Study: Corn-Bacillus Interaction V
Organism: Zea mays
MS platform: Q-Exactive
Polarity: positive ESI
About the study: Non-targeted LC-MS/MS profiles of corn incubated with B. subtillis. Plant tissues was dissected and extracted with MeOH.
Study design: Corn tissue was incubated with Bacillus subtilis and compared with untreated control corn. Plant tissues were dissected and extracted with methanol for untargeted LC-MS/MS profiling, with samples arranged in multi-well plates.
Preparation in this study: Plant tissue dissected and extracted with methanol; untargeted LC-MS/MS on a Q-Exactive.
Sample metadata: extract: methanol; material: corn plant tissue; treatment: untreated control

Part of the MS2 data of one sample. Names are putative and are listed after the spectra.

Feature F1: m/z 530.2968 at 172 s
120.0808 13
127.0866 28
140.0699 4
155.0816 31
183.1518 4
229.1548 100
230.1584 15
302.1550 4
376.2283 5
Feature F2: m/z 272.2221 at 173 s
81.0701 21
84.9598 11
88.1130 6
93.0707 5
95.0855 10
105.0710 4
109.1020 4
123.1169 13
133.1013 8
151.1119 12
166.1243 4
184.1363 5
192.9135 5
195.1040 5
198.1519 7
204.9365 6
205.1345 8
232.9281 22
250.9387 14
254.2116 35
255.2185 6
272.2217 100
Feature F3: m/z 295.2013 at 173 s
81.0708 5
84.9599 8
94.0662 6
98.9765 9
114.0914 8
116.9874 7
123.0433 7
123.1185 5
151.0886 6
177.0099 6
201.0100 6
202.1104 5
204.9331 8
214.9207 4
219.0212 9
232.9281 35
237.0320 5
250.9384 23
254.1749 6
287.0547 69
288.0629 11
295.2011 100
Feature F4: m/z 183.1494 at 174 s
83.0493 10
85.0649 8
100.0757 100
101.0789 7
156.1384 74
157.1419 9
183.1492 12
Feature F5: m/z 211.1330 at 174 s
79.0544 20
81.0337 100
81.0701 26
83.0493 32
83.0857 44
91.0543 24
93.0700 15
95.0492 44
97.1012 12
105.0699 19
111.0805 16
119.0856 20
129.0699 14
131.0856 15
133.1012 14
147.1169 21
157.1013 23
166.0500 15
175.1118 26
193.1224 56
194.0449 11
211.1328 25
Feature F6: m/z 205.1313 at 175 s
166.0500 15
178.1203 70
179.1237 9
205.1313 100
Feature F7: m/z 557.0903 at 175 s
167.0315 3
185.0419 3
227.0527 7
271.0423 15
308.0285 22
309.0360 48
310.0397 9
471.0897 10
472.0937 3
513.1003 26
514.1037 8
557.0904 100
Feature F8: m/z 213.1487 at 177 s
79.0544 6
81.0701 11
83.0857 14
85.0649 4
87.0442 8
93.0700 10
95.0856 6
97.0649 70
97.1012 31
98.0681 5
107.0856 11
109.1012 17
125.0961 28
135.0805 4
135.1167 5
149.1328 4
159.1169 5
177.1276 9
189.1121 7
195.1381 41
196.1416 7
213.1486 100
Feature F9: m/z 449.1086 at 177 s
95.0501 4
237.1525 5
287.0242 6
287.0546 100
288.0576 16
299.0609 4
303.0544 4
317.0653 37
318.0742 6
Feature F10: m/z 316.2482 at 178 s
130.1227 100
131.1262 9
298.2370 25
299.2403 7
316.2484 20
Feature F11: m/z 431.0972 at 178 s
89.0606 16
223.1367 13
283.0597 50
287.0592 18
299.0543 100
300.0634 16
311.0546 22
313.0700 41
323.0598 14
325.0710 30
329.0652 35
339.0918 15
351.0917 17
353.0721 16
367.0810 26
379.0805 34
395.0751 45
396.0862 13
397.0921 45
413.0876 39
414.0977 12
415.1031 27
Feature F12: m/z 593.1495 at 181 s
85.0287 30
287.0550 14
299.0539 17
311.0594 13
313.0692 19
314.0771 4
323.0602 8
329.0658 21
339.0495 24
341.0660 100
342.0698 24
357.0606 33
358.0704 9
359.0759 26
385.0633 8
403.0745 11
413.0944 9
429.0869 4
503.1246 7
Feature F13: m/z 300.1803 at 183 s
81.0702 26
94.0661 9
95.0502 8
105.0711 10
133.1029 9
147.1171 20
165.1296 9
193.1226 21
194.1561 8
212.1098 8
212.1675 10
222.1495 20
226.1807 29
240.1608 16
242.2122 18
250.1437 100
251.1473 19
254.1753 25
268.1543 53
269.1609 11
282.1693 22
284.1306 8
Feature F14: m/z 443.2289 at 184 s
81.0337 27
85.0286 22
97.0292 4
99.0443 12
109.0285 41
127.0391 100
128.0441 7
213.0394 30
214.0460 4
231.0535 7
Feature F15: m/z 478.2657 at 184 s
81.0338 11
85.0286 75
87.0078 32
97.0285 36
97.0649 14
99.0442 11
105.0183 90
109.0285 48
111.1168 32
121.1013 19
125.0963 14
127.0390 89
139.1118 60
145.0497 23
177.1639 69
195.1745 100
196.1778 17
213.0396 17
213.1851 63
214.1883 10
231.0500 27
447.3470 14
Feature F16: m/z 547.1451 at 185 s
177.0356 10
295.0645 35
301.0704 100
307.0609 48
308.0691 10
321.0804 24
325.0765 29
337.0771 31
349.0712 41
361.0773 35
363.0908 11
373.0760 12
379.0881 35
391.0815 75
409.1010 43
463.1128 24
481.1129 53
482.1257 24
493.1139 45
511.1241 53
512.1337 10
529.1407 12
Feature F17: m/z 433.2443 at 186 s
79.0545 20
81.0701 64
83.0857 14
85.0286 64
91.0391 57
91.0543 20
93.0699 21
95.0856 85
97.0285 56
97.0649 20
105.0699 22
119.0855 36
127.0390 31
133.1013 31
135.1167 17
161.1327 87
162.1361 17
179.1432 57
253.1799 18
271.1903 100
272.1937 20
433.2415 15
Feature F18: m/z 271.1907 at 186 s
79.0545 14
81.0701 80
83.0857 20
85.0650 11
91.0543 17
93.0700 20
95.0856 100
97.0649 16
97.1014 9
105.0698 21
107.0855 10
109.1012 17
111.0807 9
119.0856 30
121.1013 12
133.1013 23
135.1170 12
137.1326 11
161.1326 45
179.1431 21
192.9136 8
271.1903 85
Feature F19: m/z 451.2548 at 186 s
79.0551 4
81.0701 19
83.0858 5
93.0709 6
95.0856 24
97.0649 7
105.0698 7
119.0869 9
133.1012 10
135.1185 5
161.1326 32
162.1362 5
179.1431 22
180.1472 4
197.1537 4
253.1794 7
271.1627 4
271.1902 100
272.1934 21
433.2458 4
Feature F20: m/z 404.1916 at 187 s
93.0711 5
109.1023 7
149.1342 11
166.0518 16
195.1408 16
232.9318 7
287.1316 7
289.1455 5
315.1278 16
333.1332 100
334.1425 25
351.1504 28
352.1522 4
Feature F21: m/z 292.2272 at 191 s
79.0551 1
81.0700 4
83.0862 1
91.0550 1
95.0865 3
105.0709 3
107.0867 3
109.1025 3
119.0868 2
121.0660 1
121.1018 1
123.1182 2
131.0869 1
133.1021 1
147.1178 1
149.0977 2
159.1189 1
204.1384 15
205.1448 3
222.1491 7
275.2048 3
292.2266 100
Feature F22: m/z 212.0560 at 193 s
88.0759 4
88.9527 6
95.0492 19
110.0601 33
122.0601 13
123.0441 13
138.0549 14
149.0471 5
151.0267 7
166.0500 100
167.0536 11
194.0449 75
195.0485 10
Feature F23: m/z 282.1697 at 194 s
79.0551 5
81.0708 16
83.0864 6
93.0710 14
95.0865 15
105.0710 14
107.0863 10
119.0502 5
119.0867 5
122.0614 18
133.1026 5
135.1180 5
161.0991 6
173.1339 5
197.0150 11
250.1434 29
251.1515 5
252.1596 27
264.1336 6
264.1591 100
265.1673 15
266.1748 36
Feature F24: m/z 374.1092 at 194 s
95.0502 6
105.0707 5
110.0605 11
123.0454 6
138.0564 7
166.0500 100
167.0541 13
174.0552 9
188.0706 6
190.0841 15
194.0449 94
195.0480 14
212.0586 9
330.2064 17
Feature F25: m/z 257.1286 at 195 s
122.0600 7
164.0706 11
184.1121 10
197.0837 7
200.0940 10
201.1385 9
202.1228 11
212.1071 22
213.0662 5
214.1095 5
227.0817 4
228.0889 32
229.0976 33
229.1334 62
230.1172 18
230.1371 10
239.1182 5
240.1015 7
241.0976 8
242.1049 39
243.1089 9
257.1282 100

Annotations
F1 (530.2968): Likely formula C27H39N5O6 ([M+H]+, ion C27H40N5O6+).
Structure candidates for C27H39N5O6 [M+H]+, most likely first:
- CCC(C)C(NC(=O)C1CCCN1C(=O)C(Cc1ccccc1)NC(=O)C1CCCN1C(=O)CN)C(=O)O 0.49
- CC(C)CC(NC(=O)C1CCCN1C(=O)C(Cc1ccccc1)NC(=O)C1CCCN1C(=O)CN)C(=O)O 0.21
- something else 0.30
Assigned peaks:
- m/z 376.2283 C25H30NO2+
- m/z 229.1548 C11H21N2O3+
- m/z 155.0816 C7H11N2O2+
- m/z 140.0699 C7H10NO2+
- m/z 127.0866 C6H11N2O+
- m/z 120.0808 C8H10N+
F2 (272.2221): Ion formula C15H30NO3+; adduct and structure open. Confidence 0.97.
Assigned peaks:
- m/z 272.2217 precursor
- m/z 254.2116 C15H28NO2+ loss of H2O
- m/z 133.1013 C10H13+
- m/z 123.1169 C9H15+
- m/z 109.1020 C8H13+
- m/z 95.0855 C7H11+
- m/z 93.0707 C7H9+
- m/z 81.0701 C6H9+
F3 (295.2013): No confident match or formula.
F4 (183.1494): Likely formula C10H18N2O ([M+H]+, ion C10H19N2O+).
Assigned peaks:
- m/z 183.1492 precursor
- m/z 156.1384 C9H18NO+ loss of HCN
- m/z 100.0757 C5H10NO+ loss of C5H9N
- m/z 85.0649 C5H9O+ loss of C5H10N2
- m/z 83.0493 C5H7O+
F5 (211.1330): Ion formula C12H19O3+; adduct and structure open. Confidence 1.00.
Structure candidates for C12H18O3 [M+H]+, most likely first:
- 2-furan-octanoic acid, O=C(O)CCCCCCCc1ccco1 0.41
- something else 0.59
Assigned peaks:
- m/z 211.1328 precursor
- m/z 193.1224 C12H17O2+ loss of H2O
- m/z 175.1118 C12H15O+ loss of 2 H2O
- m/z 157.1013 C12H13+ loss of 3 H2O
- m/z 147.1169 C11H15+ loss of CH2O2 + H2O
- m/z 133.1012 C10H13+ loss of C2H6O3
- m/z 131.0856 C10H11+ loss of C2H8O3
- m/z 129.0699 C10H9+ loss of C2H10O3
- m/z 119.0856 C9H11+ loss of C3H8O3
- m/z 111.0805 C7H11O+
- m/z 105.0699 C8H9+
- m/z 97.1012 C7H13+
- m/z 95.0492 C6H7O+
- m/z 93.0700 C7H9+
- m/z 91.0543 C7H7+
- m/z 83.0857 C6H11+
- m/z 83.0493 C5H7O+
- m/z 81.0701 C6H9+
- m/z 81.0337 C5H5O+
- m/z 79.0544 C6H7+
F6 (205.1313): Ion formula C10H18N2NaO+; adduct and structure open.
Assigned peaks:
- m/z 205.1313 precursor
- m/z 178.1203 C9H17NNaO+ loss of HCN
F7 (557.0903): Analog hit: Quercetin 3-O-malonylglucoside | O=C(O)CC(=O)OCC1OC(Oc2c(-c3ccc(O)c(O)c3)oc3cc(O)cc(O)c3c2=O)C(O)C(O)C1O | [M+Na]+ | delta -15.9949 | -O. Formula C24H22O14, [M+Na]+. Most simply one oxygen fewer (a deoxy form), position undetermined. The scaffold is a hypothesis.
Assigned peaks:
- m/z 557.0904 precursor
- m/z 513.1003 C23H22NaO12+ loss of CO2
- m/z 471.0897 C21H20NaO11+ loss of C3H2O3
- m/z 309.0360 C15H10NaO6+
- m/z 308.0285 C15H9NaO6+•
- m/z 271.0423 C9H12NaO8+
- m/z 227.0527 C8H12NaO6+
- m/z 185.0419 C6H10NaO5+
- m/z 167.0315 C6H8NaO4+
F8 (213.1487): Ion formula C12H21O3+; adduct and structure open.
Assigned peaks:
- m/z 213.1486 precursor
- m/z 195.1381 C12H19O2+ loss of H2O
- m/z 177.1276 C12H17O+ loss of 2 H2O
- m/z 159.1169 C12H15+ loss of 3 H2O
- m/z 149.1328 C11H17+ loss of CH2O2 + H2O
- m/z 135.1167 C10H15+ loss of C2H6O3
- m/z 135.0805 C9H11O+ loss of C3H10O2
- m/z 125.0961 C8H13O+ loss of C4H8O2
- m/z 109.1012 C8H13+
- m/z 107.0856 C8H11+
- m/z 97.1012 C7H13+
- m/z 97.0649 C6H9O+
- m/z 95.0856 C7H11+
- m/z 93.0700 C7H9+
- m/z 87.0442 C4H7O2+
- m/z 85.0649 C5H9O+
- m/z 83.0857 C6H11+
- m/z 81.0701 C6H9+
- m/z 79.0544 C6H7+
F9 (449.1086): Ion formula C21H21O11+; adduct and structure open. Likely class: Flavonoids.
Assigned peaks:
- m/z 317.0653 C16H13O7+
- m/z 299.0609 C9H15O11+
- m/z 287.0546 C15H11O6+
- m/z 95.0501 C6H7O+
F10 (316.2482): Ion formula C17H34NO4+; adduct and structure open. Confidence 1.00.
Assigned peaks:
- m/z 316.2484 precursor
- m/z 298.2370 C17H32NO3+ loss of H2O
- m/z 130.1227 C7H16NO+
F11 (431.0972): Likely formula C21H18O10 ([M+H]+, ion C21H19O10+). Confidence 0.90.
Assigned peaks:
- m/z 413.0876 C21H17O9+ loss of H2O
- m/z 396.0862 C21H16O8+•
- m/z 395.0751 C21H15O8+ loss of 2 H2O
- m/z 367.0810 C20H15O7+ loss of CH2O2 + H2O
- m/z 329.0652 C17H13O7+
- m/z 325.0710 C18H13O6+
- m/z 313.0700 C17H13O6+
- m/z 311.0546 C17H11O6+
- m/z 300.0634 C16H12O6+•
- m/z 299.0543 C16H11O6+
- m/z 283.0597 C16H11O5+
- m/z 89.0606 C4H9O2+
F12 (593.1495): Likely formula C27H28O15 ([M+H]+, ion C27H29O15+). Likely class: Flavonoids.
Assigned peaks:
- m/z 429.0869 C14H21O15+
- m/z 413.0944 C14H21O14+
- m/z 385.0633 C12H17O14+
- m/z 359.0759 C18H15O8+
- m/z 357.0606 C18H13O8+
- m/z 341.0660 C18H13O7+
- m/z 339.0495 C18H11O7+
- m/z 329.0658 C17H13O7+
- m/z 323.0602 C11H15O11+
- m/z 299.0539 C16H11O6+
- m/z 287.0550 C15H11O6+
- m/z 85.0287 C4H5O2+
F13 (300.1803): Ion formula C15H26NO5+; adduct and structure open. Confidence 0.93.
Assigned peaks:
- m/z 282.1693 C15H24NO4+ loss of H2O
- m/z 268.1543 C14H22NO4+ loss of CH4O
- m/z 254.1753 C14H24NO3+ loss of CH2O2
- m/z 250.1437 C14H20NO3+ loss of CH6O2
- m/z 240.1608 C13H22NO3+ loss of C2H4O2
- m/z 226.1807 C13H24NO2+ loss of C2H2O3
- m/z 222.1495 C13H20NO2+ loss of C2H6O3
- m/z 193.1226 C12H17O2+
- m/z 147.1171 C11H15+
- m/z 95.0502 C6H7O+
- m/z 94.0661 C6H8N+
- m/z 81.0702 C6H9+
F14 (443.2289): Ion formula C22H35O9+; adduct and structure open.
Assigned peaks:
- m/z 213.0394 C9H9O6+
- m/z 127.0391 C6H7O3+
- m/z 109.0285 C6H5O2+
- m/z 99.0443 C5H7O2+
- m/z 97.0292 C5H5O2+
- m/z 85.0286 C4H5O2+
- m/z 81.0337 C5H5O+
F15 (478.2657): Likely formula C22H36O10 ([M+NH4]+, ion C22H40NO10+).
Assigned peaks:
- m/z 231.0500 C9H11O7+
- m/z 213.1851 C13H25O2+
- m/z 213.0396 C9H9O6+
- m/z 195.1745 C13H23O+
- m/z 177.1639 C13H21+
- m/z 145.0497 C6H9O4+
- m/z 139.1118 C9H15O+
- m/z 127.0390 C6H7O3+
- m/z 125.0963 C8H13O+
- m/z 121.1013 C9H13+
- m/z 111.1168 C8H15+
- m/z 109.0285 C6H5O2+
- m/z 105.0183 C3H5O4+
- m/z 99.0442 C5H7O2+
- m/z 97.0649 C6H9O+
- m/z 97.0285 C5H5O2+
- m/z 87.0078 C3H3O3+
- m/z 85.0286 C4H5O2+
- m/z 81.0338 C5H5O+
F16 (547.1451): Ion formula C26H27O13+; adduct and structure open. Likely class: Flavonoids. Confidence 1.00.
Assigned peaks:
- m/z 512.1337 C26H24O11+•
- m/z 511.1241 C26H23O11+ loss of 2 H2O
- m/z 493.1139 C26H21O10+ loss of 3 H2O
- m/z 481.1129 C25H21O10+ loss of CH6O3
- m/z 379.0881 C14H19O12+
- m/z 373.0760 C15H17O11+
- m/z 363.0908 C14H19O11+
- m/z 361.0773 C14H17O11+
- m/z 349.0712 C20H13O6+
- m/z 337.0771 C12H17O11+
- m/z 325.0765 C11H17O11+
- m/z 321.0804 C12H17O10+
- m/z 307.0609 C18H11O5+
- m/z 301.0704 C16H13O6+
F17 (433.2443): Ion formula C21H37O9+; adduct and structure open. Another ion of the same compound would help confirm this. Confidence 0.94.
Assigned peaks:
- m/z 433.2415 precursor
- m/z 271.1903 C15H27O4+
- m/z 253.1799 C15H25O3+
- m/z 179.1432 C12H19O+
- m/z 161.1327 C12H17+
- m/z 135.1167 C10H15+
- m/z 133.1013 C10H13+
- m/z 127.0390 C6H7O3+
- m/z 119.0855 C9H11+
- m/z 105.0699 C8H9+
- m/z 97.0649 C6H9O+
- m/z 97.0285 C5H5O2+
- m/z 95.0856 C7H11+
- m/z 93.0699 C7H9+
- m/z 91.0543 C7H7+
- m/z 91.0391 C3H7O3+
- m/z 85.0286 C4H5O2+
- m/z 83.0857 C6H11+
- m/z 81.0701 C6H9+
- m/z 79.0545 C6H7+
F18 (271.1907): Ion formula C15H27O4+; adduct and structure open.
Assigned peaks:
- m/z 271.1903 precursor
- m/z 179.1431 C12H19O+ loss of C3H8O3
- m/z 161.1326 C12H17+
- m/z 137.1326 C10H17+
- m/z 135.1170 C10H15+
- m/z 133.1013 C10H13+
- m/z 121.1013 C9H13+
- m/z 119.0856 C9H11+
- m/z 111.0807 C7H11O+
- m/z 109.1012 C8H13+
- m/z 107.0855 C8H11+
- m/z 105.0698 C8H9+
- m/z 97.1014 C7H13+
- m/z 97.0649 C6H9O+
- m/z 95.0856 C7H11+
- m/z 93.0700 C7H9+
- m/z 91.0543 C7H7+
- m/z 85.0650 C5H9O+
- m/z 83.0857 C6H11+
- m/z 81.0701 C6H9+
- m/z 79.0545 C6H7+
F19 (451.2548): Likely formula C21H38O10 ([M+H]+, ion C21H39O10+). Confidence 0.98.
Assigned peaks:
- m/z 271.1902 C15H27O4+
- m/z 253.1794 C15H25O3+
- m/z 197.1537 C12H21O2+
- m/z 179.1431 C12H19O+
- m/z 161.1326 C12H17+
- m/z 133.1012 C10H13+
- m/z 105.0698 C8H9+
- m/z 97.0649 C6H9O+
- m/z 95.0856 C7H11+
- m/z 93.0709 C7H9+
- m/z 83.0858 C6H11+
- m/z 81.0701 C6H9+
- m/z 79.0551 C6H7+
F20 (404.1916): Likely formula C18H26O9 ([M+NH4]+, ion C18H30NO9+). Confidence 0.91.
Structure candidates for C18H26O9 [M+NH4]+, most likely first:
- O=C(O)CCC1(CCC(=O)O)CCCC(CCC(=O)O)(CCC(=O)O)C1=O 0.17
- O=C(O)CCC1(CCC(=O)O)CCCC2(CCC(=O)O)CCC(=O)OC12O 0.05
- O=C(O)CC(CCCC1=CCC(CCCC(CC(=O)O)C(=O)O)O1)C(=O)O 0.05
- O=C(O)CCC1(CCC(=O)O)CCCC(=O)C1(CCC(=O)O)CCC(=O)O 0.04
- something else 0.69
Assigned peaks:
- m/z 334.1425 C18H22O6+•
- m/z 333.1332 C18H21O6+ loss of H9NO3
F21 (292.2272): Likely formula C18H29NO2 ([M+H]+, ion C18H30NO2+).
Assigned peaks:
- m/z 292.2266 precursor
- m/z 222.1491 C13H20NO2+ loss of C5H10
- m/z 204.1384 C13H18NO+ loss of C5H12O
- m/z 147.1178 C11H15+
- m/z 133.1021 C10H13+
- m/z 121.1018 C9H13+
- m/z 105.0709 C8H9+
- m/z 95.0865 C7H11+
- m/z 91.0550 C7H7+
- m/z 83.0862 C6H11+
- m/z 81.0700 C6H9+
- m/z 79.0551 C6H7+
F22 (212.0560): Ion formula C9H10NO5+; adduct and structure open. Likely class: Benzoxazines.
Assigned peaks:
- m/z 194.0449 C9H8NO4+ loss of H2O
- m/z 166.0500 C8H8NO3+ loss of CH2O2
- m/z 138.0549 C7H8NO2+ loss of C2H2O3
- m/z 123.0441 C7H7O2+ loss of C2H3NO3
- m/z 122.0601 C7H8NO+ loss of C2H2O4
- m/z 110.0601 C6H8NO+
- m/z 95.0492 C6H7O+
F23 (282.1697): Ion formula C15H24NO4+; adduct and structure open. Confidence 0.98.
Assigned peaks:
- m/z 265.1673 C15H23NO3+•
- m/z 264.1591 C15H22NO3+ loss of H2O
- m/z 252.1596 C14H22NO3+ loss of CH2O
- m/z 250.1434 C14H20NO3+ loss of CH4O
- m/z 135.1180 C10H15+
- m/z 119.0502 C8H7O+
- m/z 107.0863 C8H11+
- m/z 95.0865 C7H11+
- m/z 83.0864 C6H11+
- m/z 81.0708 C6H9+
- m/z 79.0551 C6H7+
F24 (374.1092): [M+H]+ of C15H19NO10. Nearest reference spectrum DIMBOA + O-Hex, C1(OC2Oc3cc(OC)ccc3N(O)C2=O)OC(CO)C(O)C(O)C1O; the fit is partial, so an isomer is as likely. Class: Organooxygen compounds.
Assigned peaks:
- m/z 194.0449 C9H8NO4+
- m/z 166.0500 C8H8NO3+
- m/z 110.0605 C6H8NO+
- m/z 95.0502 C6H7O+
F25 (257.1286): Ion formula C15H17N2O2+; adduct and structure open. Confidence 1.00.
Assigned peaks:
- m/z 257.1282 precursor
- m/z 242.1049 C14H14N2O2+•
- m/z 241.0976 C14H13N2O2+ loss of CH4
- m/z 240.1015 C15H14NO2+ loss of NH3
- m/z 239.1182 C15H15N2O+ loss of H2O
- m/z 230.1172 C14H16NO2+ loss of HCN
- m/z 229.1334 C14H17N2O+ loss of CO
- m/z 229.0976 C13H13N2O2+ loss of C2H4
- m/z 228.0889 C13H12N2O2+•
- m/z 227.0817 C13H11N2O2+ loss of C2H6
- m/z 213.0662 C12H9N2O2+ loss of C3H8
- m/z 212.1071 C14H14NO+ loss of CH3NO
- m/z 202.1228 C13H16NO+ loss of C2HNO
- m/z 201.1385 C13H17N2+ loss of C2O2
- m/z 200.0940 C12H12N2O+•
- m/z 197.0837 C13H11NO+•
- m/z 184.1121 C13H14N+ loss of C2H3NO2
- m/z 164.0706 C9H10NO2+ loss of C6H7N
- m/z 122.0600 C7H8NO+
